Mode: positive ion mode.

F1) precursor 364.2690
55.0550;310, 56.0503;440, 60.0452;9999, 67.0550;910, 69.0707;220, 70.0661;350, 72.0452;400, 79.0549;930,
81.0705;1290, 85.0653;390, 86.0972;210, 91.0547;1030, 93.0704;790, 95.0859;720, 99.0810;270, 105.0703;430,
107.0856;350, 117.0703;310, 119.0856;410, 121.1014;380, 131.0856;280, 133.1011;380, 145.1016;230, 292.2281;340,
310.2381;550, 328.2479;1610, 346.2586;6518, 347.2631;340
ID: C18H38NO6+; most likely C18H37NO6 as [M+H]+. No structure assigned. Likely class: Pyrrolidines. Confidence 1.00. Energy setting: 27.5.
Fragment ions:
56.0503: C3H6N+
60.0452: C2H6NO+
67.0550: C5H7+
72.0452: C3H6NO+
79.0549: C6H7+
81.0705: C6H9+
91.0547: C7H7+
93.0704: C7H9+
95.0859: C7H11+
105.0703: C8H9+
119.0856: C9H11+
310.2381: C18H32NO3+ loss of 3 H2O
346.2586: C18H36NO5+ loss of H2O

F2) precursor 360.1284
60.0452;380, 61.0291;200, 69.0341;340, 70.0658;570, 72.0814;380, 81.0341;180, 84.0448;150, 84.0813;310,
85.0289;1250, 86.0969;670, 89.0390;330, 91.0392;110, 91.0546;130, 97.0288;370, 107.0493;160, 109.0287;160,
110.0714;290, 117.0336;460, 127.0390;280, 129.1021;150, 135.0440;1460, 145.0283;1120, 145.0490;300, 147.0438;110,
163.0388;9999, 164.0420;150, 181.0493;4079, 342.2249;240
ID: Glucocaffeic acid, O=C(O)C=Cc1ccc(OC2OC(CO)C(O)C(O)C2O)c(O)c1 or a close isomer (C15H18O9, [M+NH4]+). Confidence 0.91. Energy setting: 27.5.
Fragment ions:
85.0289: C4H5O2+
117.0336: C8H5O+
135.0440: C8H7O2+
145.0283: C9H5O2+
163.0388: C9H7O3+
181.0493: C9H9O4+
Possible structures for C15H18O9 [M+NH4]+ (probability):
0.22 Glucocaffeic acid, O=C(O)C=Cc1ccc(OC2OC(CO)C(O)C(O)C2O)c(O)c1
0.21 Caffeic acid 3-glucoside, O=C(O)C=Cc1ccc(O)c(OC2OC(CO)C(O)C(O)C2O)c1
0.11 Caffeic acid hexoside, O=C(C=Cc1ccc(O)c(O)c1)OC1OC(CO)C(O)C(O)C1O
0.46 none of these

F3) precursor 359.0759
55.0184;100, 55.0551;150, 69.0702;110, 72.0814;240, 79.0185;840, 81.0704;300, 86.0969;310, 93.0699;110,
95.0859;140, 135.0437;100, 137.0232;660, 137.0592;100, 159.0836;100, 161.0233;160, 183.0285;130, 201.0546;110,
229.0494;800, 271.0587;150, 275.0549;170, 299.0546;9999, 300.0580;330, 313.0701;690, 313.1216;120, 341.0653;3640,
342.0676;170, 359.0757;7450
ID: C18H15O8+; most likely C18H14O8 as [M+H]+. No structure assigned. Confidence 0.99. Energy setting: 27.5.
Fragment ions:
79.0185: C5H3O+
137.0232: C7H5O3+
229.0494: C13H9O4+
299.0546: C16H11O6+ loss of C2H4O2
341.0653: C18H13O7+ loss of H2O
359.0757: C18H15O8+ precursor

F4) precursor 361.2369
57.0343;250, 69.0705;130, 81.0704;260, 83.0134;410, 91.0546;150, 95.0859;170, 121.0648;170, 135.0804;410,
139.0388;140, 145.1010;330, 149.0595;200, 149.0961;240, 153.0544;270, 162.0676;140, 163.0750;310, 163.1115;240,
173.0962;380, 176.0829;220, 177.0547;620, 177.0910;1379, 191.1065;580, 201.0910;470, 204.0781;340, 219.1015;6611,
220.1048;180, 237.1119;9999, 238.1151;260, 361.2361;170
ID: The ion is C22H33O4+. Confidence 1.00. Energy setting: 27.5.
Fragment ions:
83.0134: C4H3O2+
135.0804: C9H11O+
177.0547: C10H9O3+
177.0910: C11H13O2+
191.1065: C12H15O2+
201.0910: C13H13O2+
219.1015: C13H15O3+
237.1119: C13H17O4+
361.2361: C22H33O4+ precursor

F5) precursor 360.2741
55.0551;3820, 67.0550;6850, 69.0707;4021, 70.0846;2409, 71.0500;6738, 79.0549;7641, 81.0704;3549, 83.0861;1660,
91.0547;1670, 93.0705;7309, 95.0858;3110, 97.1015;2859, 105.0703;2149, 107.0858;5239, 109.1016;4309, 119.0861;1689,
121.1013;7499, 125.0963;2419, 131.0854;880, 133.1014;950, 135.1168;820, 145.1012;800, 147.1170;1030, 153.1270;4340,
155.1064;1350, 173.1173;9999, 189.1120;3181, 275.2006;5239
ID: C19H38NO5+; most likely C19H34O5 as [M+NH4]+. No structure assigned. Confidence 0.95. Energy setting: 27.5.
Fragment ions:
55.0551: C4H7+
67.0550: C5H7+
69.0707: C5H9+
71.0500: C4H7O+
79.0549: C6H7+
81.0704: C6H9+
83.0861: C6H11+
91.0547: C7H7+
93.0705: C7H9+
95.0858: C7H11+
97.1015: C7H13+
105.0703: C8H9+
107.0858: C8H11+
109.1016: C8H13+
119.0861: C9H11+
121.1013: C9H13+
125.0963: C8H13O+
131.0854: C10H11+
133.1014: C10H13+
135.1168: C10H15+
145.1012: C11H13+
147.1170: C11H15+
153.1270: C10H17O+
155.1064: C9H15O2+
173.1173: C9H17O3+
189.1120: C9H17O4+
275.2006: C18H27O2+ loss of CH11NO3

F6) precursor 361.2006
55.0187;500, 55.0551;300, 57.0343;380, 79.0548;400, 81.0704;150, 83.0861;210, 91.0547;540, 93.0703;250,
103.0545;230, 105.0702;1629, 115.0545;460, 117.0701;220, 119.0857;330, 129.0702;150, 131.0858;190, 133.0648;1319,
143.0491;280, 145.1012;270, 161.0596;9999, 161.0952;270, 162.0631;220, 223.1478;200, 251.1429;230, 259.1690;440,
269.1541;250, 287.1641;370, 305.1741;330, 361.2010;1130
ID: The ion is C21H29O5+. Confidence 0.99. Energy setting: 27.5.
Fragment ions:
55.0187: C3H3O+
79.0548: C6H7+
91.0547: C7H7+
105.0702: C8H9+
115.0545: C9H7+
133.0648: C9H9O+
161.0596: C10H9O2+
259.1690: C17H23O2+
361.2010: C21H29O5+ precursor

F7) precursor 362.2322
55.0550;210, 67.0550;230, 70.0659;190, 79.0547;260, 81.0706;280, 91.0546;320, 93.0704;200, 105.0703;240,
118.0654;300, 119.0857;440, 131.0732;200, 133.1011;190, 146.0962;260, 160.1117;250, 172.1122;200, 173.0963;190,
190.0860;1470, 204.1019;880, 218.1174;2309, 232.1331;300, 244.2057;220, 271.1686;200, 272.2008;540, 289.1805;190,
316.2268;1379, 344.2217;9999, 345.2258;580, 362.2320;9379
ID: The ion is C21H32NO4+. Confidence 1.00. Energy setting: 27.5.
Fragment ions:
119.0857: C9H11+
190.0860: C11H12NO2+
204.1019: C12H14NO2+
218.1174: C13H16NO2+
272.2008: C18H26NO+ loss of C3H6O3
316.2268: C20H30NO2+ loss of CH2O2
344.2217: C21H30NO3+ loss of H2O
362.2320: C21H32NO4+ precursor

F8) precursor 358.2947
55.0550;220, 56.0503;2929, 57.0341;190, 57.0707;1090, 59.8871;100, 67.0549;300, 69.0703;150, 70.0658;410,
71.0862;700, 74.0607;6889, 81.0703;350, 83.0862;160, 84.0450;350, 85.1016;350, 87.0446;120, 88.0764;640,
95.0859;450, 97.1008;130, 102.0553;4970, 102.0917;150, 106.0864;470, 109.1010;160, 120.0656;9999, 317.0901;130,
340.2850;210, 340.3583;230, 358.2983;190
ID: Thr-C16:0, C20H39NO4, [M+H]+, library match (level 2). SMILES CCCCCCCCCCCCCCCC(=O)NC(C(=O)O)C(C)O The isomer CCCCCCCCCCCCCCCC(=O)NC(CCO)C(=O)O fits about as well. Energy setting: 27.5.
Fragment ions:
55.0550: C4H7+
56.0503: C3H6N+
57.0707: C4H9+
67.0549: C5H7+
69.0703: C5H9+
71.0862: C5H11+
74.0607: C3H8NO+
81.0703: C6H9+
83.0862: C6H11+
84.0450: C4H6NO+
85.1016: C6H13+
95.0859: C7H11+
97.1008: C7H13+
102.0553: C4H8NO2+
109.1010: C8H13+
120.0656: C4H10NO3+
340.2850: C20H38NO3+ loss of H2O
358.2983: C20H40NO4+ precursor

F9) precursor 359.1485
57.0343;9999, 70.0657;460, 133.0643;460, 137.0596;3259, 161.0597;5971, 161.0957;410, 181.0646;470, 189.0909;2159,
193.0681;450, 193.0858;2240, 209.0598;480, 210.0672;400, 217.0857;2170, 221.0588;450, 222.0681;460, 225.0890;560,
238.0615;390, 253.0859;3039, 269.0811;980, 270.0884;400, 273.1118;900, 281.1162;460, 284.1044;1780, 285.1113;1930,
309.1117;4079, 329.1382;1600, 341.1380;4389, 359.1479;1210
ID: The ion is C20H23O6+. Confidence 1.00. Energy setting: 27.5.
Fragment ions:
57.0343: C3H5O+
133.0643: C9H9O+
137.0596: C8H9O2+
161.0597: C10H9O2+
161.0957: C11H13O+
181.0646: C13H9O+
189.0909: C12H13O2+
193.0858: C11H13O3+
209.0598: C14H9O2+
217.0857: C13H13O3+
253.0859: C16H13O3+
269.0811: C16H13O4+ loss of C4H10O2
273.1118: C16H17O4+ loss of C4H6O2
284.1044: C17H16O4+•
329.1382: C19H21O5+ loss of CH2O
341.1380: C20H21O5+ loss of H2O
359.1479: C20H23O6+ precursor

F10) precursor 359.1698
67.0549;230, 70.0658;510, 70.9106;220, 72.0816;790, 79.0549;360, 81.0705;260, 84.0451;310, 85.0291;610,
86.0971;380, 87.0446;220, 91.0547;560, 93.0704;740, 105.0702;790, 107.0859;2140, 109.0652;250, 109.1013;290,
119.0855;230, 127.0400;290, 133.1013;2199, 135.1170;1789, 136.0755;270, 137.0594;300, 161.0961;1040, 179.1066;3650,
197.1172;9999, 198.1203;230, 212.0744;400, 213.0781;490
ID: C17H27O8+; most likely C17H26O8 as [M+H]+. No structure assigned. Confidence 0.98. Energy setting: 27.5.
Fragment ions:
85.0291: C4H5O2+
91.0547: C7H7+
93.0704: C7H9+
105.0702: C8H9+
107.0859: C8H11+
133.1013: C10H13+
135.1170: C10H15+
161.0961: C11H13O+
179.1066: C11H15O2+
197.1172: C11H17O3+
Possible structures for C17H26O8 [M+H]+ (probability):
0.38 CC1(C)CC(OC2OC(CO)C(O)C(O)C2O)CC2(C)OC(=O)C=C12
0.62 none of these

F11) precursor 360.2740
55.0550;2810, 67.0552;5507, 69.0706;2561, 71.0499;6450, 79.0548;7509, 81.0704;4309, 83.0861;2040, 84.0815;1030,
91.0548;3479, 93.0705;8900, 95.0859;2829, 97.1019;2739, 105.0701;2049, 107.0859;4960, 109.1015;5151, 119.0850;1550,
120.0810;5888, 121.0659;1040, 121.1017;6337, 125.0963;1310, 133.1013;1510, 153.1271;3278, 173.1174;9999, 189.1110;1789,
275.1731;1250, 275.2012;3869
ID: The ion is C19H38NO5+. Confidence 1.00. Energy setting: 27.5.
Fragment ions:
55.0550: C4H7+
67.0552: C5H7+
69.0706: C5H9+
71.0499: C4H7O+
79.0548: C6H7+
81.0704: C6H9+
83.0861: C6H11+
91.0548: C7H7+
93.0705: C7H9+
95.0859: C7H11+
97.1019: C7H13+
105.0701: C8H9+
107.0859: C8H11+
109.1015: C8H13+
119.0850: C9H11+
121.0659: C8H9O+
121.1017: C9H13+
125.0963: C8H13O+
133.1013: C10H13+
153.1271: C10H17O+
173.1174: C9H17O3+
275.2012: C18H27O2+ loss of CH11NO3

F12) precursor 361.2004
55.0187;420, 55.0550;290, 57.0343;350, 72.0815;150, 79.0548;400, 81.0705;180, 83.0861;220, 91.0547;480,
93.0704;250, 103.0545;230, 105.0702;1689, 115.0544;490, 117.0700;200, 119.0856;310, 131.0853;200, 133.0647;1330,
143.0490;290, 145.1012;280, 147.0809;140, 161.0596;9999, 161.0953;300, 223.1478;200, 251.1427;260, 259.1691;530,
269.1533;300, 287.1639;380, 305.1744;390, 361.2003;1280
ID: The ion is C21H29O5+. Confidence 0.99. Energy setting: 27.5.
Fragment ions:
55.0187: C3H3O+
79.0548: C6H7+
91.0547: C7H7+
105.0702: C8H9+
115.0544: C9H7+
133.0647: C9H9O+
161.0596: C10H9O2+
259.1691: C17H23O2+
361.2003: C21H29O5+ precursor

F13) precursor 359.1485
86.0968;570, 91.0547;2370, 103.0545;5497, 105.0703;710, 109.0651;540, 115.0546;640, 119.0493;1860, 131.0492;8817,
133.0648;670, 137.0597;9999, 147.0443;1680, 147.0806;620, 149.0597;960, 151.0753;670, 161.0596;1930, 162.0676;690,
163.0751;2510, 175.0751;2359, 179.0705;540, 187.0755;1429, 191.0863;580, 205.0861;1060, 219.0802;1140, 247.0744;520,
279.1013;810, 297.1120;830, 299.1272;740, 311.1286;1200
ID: The ion is C20H23O6+. Confidence 1.00. Energy setting: 27.5.
Fragment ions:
91.0547: C7H7+
103.0545: C8H7+
105.0703: C8H9+
109.0651: C7H9O+
115.0546: C9H7+
119.0493: C8H7O+
131.0492: C9H7O+
133.0648: C9H9O+
137.0597: C8H9O2+
147.0443: C9H7O2+
147.0806: C10H11O+
149.0597: C9H9O2+
151.0753: C9H11O2+
161.0596: C10H9O2+
163.0751: C10H11O2+
175.0751: C11H11O2+
179.0705: C10H11O3+
187.0755: C12H11O2+
191.0863: C15H11+
205.0861: C12H13O3+
279.1013: C18H15O3+ loss of C2H8O3
297.1120: C18H17O4+ loss of C2H6O2
311.1286: C19H19O4+ loss of CH4O2

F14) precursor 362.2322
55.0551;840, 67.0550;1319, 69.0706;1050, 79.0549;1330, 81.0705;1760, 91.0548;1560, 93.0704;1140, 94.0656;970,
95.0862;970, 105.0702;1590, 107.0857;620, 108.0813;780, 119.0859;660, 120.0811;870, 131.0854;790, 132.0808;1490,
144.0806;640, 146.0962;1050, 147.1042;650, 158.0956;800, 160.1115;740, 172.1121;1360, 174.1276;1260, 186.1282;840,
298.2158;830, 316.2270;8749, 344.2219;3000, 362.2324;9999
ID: The ion is C21H32NO4+. Confidence 0.99. Energy setting: 27.5.
Fragment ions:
55.0551: C4H7+
67.0550: C5H7+
69.0706: C5H9+
79.0549: C6H7+
81.0705: C6H9+
91.0548: C7H7+
93.0704: C7H9+
94.0656: C6H8N+
95.0862: C7H11+
105.0702: C8H9+
107.0857: C8H11+
108.0813: C7H10N+
119.0859: C9H11+
120.0811: C8H10N+
131.0854: C10H11+
132.0808: C9H10N+
144.0806: C10H10N+
146.0962: C10H12N+
160.1115: C11H14N+
172.1121: C12H14N+
174.1276: C12H16N+
186.1282: C13H16N+
316.2270: C20H30NO2+ loss of CH2O2
344.2219: C21H30NO3+ loss of H2O
362.2324: C21H32NO4+ precursor

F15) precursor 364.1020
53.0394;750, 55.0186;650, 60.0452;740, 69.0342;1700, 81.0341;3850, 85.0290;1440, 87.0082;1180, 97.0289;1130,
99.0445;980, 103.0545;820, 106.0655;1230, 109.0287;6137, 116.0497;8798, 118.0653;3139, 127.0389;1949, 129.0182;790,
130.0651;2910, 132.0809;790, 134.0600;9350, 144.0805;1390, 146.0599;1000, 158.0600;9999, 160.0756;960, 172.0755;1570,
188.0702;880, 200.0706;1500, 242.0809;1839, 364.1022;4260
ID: The ion is C17H18NO8+. Confidence 0.90. Energy setting: 27.5.
Fragment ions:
53.0394: C4H5+
55.0186: C3H3O+
60.0452: C2H6NO+
69.0342: C4H5O+
81.0341: C5H5O+
85.0290: C4H5O2+
87.0082: C3H3O3+
97.0289: C5H5O2+
99.0445: C5H7O2+
103.0545: C8H7+
106.0655: C7H8N+
109.0287: C6H5O2+
116.0497: C8H6N+
118.0653: C8H8N+
127.0389: C6H7O3+
129.0182: C5H5O4+
130.0651: C9H8N+
132.0809: C9H10N+
134.0600: C8H8NO+
144.0805: C10H10N+
146.0599: C9H8NO+
158.0600: C10H8NO+
160.0756: C10H10NO+
172.0755: C11H10NO+
188.0702: C11H10NO2+
200.0706: C12H10NO2+
242.0809: C14H12NO3+
364.1022: C17H18NO8+ precursor

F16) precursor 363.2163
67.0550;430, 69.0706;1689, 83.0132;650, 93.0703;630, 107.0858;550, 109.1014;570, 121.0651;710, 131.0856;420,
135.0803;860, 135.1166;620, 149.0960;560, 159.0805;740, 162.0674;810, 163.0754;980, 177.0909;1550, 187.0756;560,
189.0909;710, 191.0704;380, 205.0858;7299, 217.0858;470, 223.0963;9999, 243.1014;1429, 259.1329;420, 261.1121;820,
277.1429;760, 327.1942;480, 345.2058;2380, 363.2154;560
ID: C21H31O5+; most likely C21H30O5 as [M+H]+. No structure assigned. Confidence 0.95. Energy setting: 27.5.
Fragment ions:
67.0550: C5H7+
69.0706: C5H9+
83.0132: C4H3O2+
93.0703: C7H9+
107.0858: C8H11+
109.1014: C8H13+
121.0651: C8H9O+
131.0856: C10H11+
135.0803: C9H11O+
135.1166: C10H15+
149.0960: C10H13O+
159.0805: C11H11O+
163.0754: C10H11O2+
177.0909: C11H13O2+
187.0756: C12H11O2+
189.0909: C12H13O2+
205.0858: C12H13O3+
217.0858: C13H13O3+
223.0963: C12H15O4+
259.1329: C16H19O3+
261.1121: C15H17O4+
345.2058: C21H29O4+ loss of H2O
363.2154: C21H31O5+ precursor
Possible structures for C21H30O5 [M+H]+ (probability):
0.29 Petiolin J, CC(C)=CCCC1(C)Oc2c(c(O)c(C)c(O)c2C(=O)C(C)C)CC1O
0.03 Empetrikarinol B, CCC(C)C(=O)c1c(O)cc(O)c2c1OC(C)(CCC=C(C)C)C(O)C2
0.68 none of these

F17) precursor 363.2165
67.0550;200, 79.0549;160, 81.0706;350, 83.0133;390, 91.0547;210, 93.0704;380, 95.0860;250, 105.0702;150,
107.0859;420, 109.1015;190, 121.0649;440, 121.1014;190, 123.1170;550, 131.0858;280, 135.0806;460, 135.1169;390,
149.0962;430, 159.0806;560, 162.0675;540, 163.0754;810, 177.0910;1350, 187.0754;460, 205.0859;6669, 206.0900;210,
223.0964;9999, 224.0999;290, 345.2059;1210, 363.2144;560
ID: C21H31O5+; most likely C21H30O5 as [M+H]+. No structure assigned. Confidence 0.96. Energy setting: 27.5.
Fragment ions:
107.0859: C8H11+
121.0649: C8H9O+
123.1170: C9H15+
135.0806: C9H11O+
149.0962: C10H13O+
159.0806: C11H11O+
163.0754: C10H11O2+
177.0910: C11H13O2+
187.0754: C12H11O2+
205.0859: C12H13O3+
223.0964: C12H15O4+
345.2059: C21H29O4+ loss of H2O
363.2144: C21H31O5+ precursor
Possible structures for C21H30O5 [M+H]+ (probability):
0.29 Petiolin J, CC(C)=CCCC1(C)Oc2c(c(O)c(C)c(O)c2C(=O)C(C)C)CC1O
0.03 Empetrikarinol B, CCC(C)C(=O)c1c(O)cc(O)c2c1OC(C)(CCC=C(C)C)C(O)C2
0.68 none of these

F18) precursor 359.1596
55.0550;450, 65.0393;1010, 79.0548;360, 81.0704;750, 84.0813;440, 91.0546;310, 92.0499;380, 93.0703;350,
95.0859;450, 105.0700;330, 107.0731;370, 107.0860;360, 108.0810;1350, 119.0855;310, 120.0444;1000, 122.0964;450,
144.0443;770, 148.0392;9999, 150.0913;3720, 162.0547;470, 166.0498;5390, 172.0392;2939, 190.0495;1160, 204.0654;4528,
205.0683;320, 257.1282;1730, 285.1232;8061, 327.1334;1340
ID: C19H23N2O5+; most likely C19H22N2O5 as [M+H]+. No structure assigned. Confidence 0.91. Energy setting: 27.5.
Fragment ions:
55.0550: C4H7+
65.0393: C5H5+
81.0704: C6H9+
84.0813: C5H10N+
95.0859: C7H11+
108.0810: C7H10N+
120.0444: C7H6NO+
122.0964: C8H12N+
144.0443: C9H6NO+
148.0392: C8H6NO2+
150.0913: C9H12NO+
162.0547: C9H8NO2+
166.0498: C8H8NO3+
172.0392: C10H6NO2+
190.0495: C10H8NO3+
204.0654: C11H10NO3+
257.1282: C15H17N2O2+
285.1232: C16H17N2O3+ loss of C3H6O2

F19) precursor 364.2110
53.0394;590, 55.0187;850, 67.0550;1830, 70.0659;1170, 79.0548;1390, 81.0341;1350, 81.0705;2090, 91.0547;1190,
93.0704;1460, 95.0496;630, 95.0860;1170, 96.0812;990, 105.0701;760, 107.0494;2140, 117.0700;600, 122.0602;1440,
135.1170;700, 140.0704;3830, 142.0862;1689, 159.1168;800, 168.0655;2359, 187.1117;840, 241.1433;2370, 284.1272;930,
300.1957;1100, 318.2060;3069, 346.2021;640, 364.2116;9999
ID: The ion is C20H30NO5+. Confidence 0.99. Energy setting: 27.5.
Fragment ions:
53.0394: C4H5+
55.0187: C3H3O+
67.0550: C5H7+
70.0659: C4H8N+
79.0548: C6H7+
81.0341: C5H5O+
81.0705: C6H9+
91.0547: C7H7+
93.0704: C7H9+
95.0496: C6H7O+
95.0860: C7H11+
96.0812: C6H10N+
105.0701: C8H9+
107.0494: C7H7O+
117.0700: C9H9+
122.0602: C7H8NO+
135.1170: C10H15+
140.0704: C7H10NO2+
142.0862: C7H12NO2+
159.1168: C12H15+
168.0655: C8H10NO3+
187.1117: C13H15O+
241.1433: C13H21O4+
300.1957: C19H26NO2+ loss of CH2O2 + H2O
346.2021: C20H28NO4+ loss of H2O
364.2116: C20H30NO5+ precursor

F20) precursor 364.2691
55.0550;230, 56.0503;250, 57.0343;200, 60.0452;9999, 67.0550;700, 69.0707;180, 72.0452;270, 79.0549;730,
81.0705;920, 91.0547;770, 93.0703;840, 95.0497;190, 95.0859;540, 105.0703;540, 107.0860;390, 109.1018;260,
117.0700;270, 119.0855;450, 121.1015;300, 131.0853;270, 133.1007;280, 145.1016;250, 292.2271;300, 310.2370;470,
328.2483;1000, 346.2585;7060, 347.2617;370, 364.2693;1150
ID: C18H38NO6+; most likely C18H37NO6 as [M+H]+. No structure assigned. Confidence 1.00. Energy setting: 27.5.
Fragment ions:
60.0452: C2H6NO+
67.0550: C5H7+
79.0549: C6H7+
81.0705: C6H9+
91.0547: C7H7+
93.0703: C7H9+
95.0859: C7H11+
105.0703: C8H9+
119.0855: C9H11+
328.2483: C18H34NO4+ loss of 2 H2O
346.2585: C18H36NO5+ loss of H2O
364.2693: C18H38NO6+ precursor

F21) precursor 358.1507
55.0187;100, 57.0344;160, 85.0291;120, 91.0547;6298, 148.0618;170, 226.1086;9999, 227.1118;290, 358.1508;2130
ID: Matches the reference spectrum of N6-Benzyladenosine. Formula C17H19N5O4, ion [M+H]+, structure c1nc(NCc2ccccc2)c2ncn(C3OC(CO)C(O)C3O)c2n1. Energy setting: 27.5.
Fragment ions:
55.0187: C3H3O+
57.0344: C3H5O+
85.0291: C4H5O2+
91.0547: C7H7+ benzyl/tropylium
148.0618: C6H6N5+
226.1086: C12H12N5+ (piece *n1cnc2c(NCc3ccccc3)ncnc21)
358.1508: C17H20N5O4+ precursor

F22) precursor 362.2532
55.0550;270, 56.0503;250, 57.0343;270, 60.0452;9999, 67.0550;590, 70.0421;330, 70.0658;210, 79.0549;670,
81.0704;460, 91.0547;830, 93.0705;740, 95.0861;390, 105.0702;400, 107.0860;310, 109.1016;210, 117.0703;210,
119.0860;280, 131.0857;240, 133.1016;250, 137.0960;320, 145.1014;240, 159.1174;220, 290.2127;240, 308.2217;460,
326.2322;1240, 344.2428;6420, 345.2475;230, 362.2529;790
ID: C18H36NO6+; most likely C18H35NO6 as [M+H]+. No structure assigned. Confidence 0.97. Energy setting: 27.5.
Fragment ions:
60.0452: C2H6NO+
67.0550: C5H7+
79.0549: C6H7+
81.0704: C6H9+
91.0547: C7H7+
93.0705: C7H9+
105.0702: C8H9+
308.2217: C18H30NO3+ loss of 3 H2O
344.2428: C18H34NO5+ loss of H2O
362.2529: C18H36NO6+ precursor

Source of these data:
Species named by the depositors: Passiflora edulis
MS platform: Q Exactive
Study: Reference metabolome of Passiflora edulis, several tissues, redundant spectra removed
